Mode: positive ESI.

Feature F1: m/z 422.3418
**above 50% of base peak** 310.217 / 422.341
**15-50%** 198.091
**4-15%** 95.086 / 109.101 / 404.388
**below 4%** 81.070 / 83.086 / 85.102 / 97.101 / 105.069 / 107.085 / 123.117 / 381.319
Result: Composition C29H44NO+; not identified further. Elutes at 12.1 min.

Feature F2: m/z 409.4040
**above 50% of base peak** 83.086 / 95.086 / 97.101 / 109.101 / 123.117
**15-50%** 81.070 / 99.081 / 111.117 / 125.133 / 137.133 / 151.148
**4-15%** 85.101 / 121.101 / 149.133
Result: Level 4: C27H52O2 | [M+H]+. Elutes at 12.5 min.

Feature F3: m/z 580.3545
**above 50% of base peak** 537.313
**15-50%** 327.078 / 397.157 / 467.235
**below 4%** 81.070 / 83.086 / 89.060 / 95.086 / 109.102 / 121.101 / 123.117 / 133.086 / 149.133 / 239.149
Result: Unknown. Elutes at 12.5 min.

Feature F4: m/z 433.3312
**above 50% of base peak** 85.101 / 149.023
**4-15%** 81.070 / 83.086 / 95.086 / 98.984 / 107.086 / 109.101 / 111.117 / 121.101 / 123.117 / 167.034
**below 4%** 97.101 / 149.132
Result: Fragment formulas: 149.023 C8H5O3+, 109.101 C8H13+, 95.086 C7H11+, 85.101 C6H13+. Likely formula C27H44O4 ([M+H]+, ion C27H45O4+). Elutes at 12.6 min.

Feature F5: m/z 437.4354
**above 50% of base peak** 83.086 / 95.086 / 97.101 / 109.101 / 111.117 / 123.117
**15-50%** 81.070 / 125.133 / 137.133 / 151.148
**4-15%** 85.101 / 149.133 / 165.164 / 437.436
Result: Peaks explained: 111.117 C8H15+, 109.101 C8H13+, 97.101 C7H13+, 83.086 C6H11+. Composition C29H57O2+; not identified further. Elutes at 12.8 min.

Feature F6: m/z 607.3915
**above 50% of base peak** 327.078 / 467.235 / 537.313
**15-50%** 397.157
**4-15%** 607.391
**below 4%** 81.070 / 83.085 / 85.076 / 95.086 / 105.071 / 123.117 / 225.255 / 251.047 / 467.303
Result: Peaks explained: 537.313 C33H46O4P+, 467.235 C28H36O4P+, 327.078 C18H16O4P+. Likely formula C38H55O4P ([M+H]+, ion C38H56O4P+). Likely class: Organic phosphoric acids and derivatives. Elutes at 12.8 min.
Chance of each structure for C38H55O4P [M+H]+: CCC(C)(C)c1ccc(OP(=O)(Oc2ccccc2)Oc2ccc(C(C)(C)CC)cc2C(C)(C)CC)c(C(C)(C)CC)c1 (in silico), p=0.11; CCC(C)(C)c1ccc(OP(=O)(Oc2ccc(C(C)(C)CC)cc2)Oc2ccc(C(C)(C)CC)cc2C(C)(C)CC)cc1 (in silico), p=0.05; none of these, p=0.84

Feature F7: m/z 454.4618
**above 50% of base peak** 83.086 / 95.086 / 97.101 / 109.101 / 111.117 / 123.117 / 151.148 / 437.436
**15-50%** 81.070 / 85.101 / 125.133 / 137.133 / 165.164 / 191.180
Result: Main product ions: 437.436 C29H57O2+, 123.117 C9H15+, 111.117 C8H15+, 109.101 C8H13+, 97.101 C7H13+, 83.086 C6H11+. Composition C29H60NO2+; not identified further. Elutes at 12.9 min.

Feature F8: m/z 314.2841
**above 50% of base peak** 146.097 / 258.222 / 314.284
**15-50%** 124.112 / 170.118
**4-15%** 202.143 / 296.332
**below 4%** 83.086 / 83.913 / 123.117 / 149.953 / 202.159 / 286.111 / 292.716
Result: Main product ions: 258.222 C18H28N+, 146.097 C10H12N+. Composition C22H36N+; not identified further. Elutes at 12.9 min.

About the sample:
Source given for the study: environmental samples
Acquired on: Q Exactive
Material: aerosol filter extract
Data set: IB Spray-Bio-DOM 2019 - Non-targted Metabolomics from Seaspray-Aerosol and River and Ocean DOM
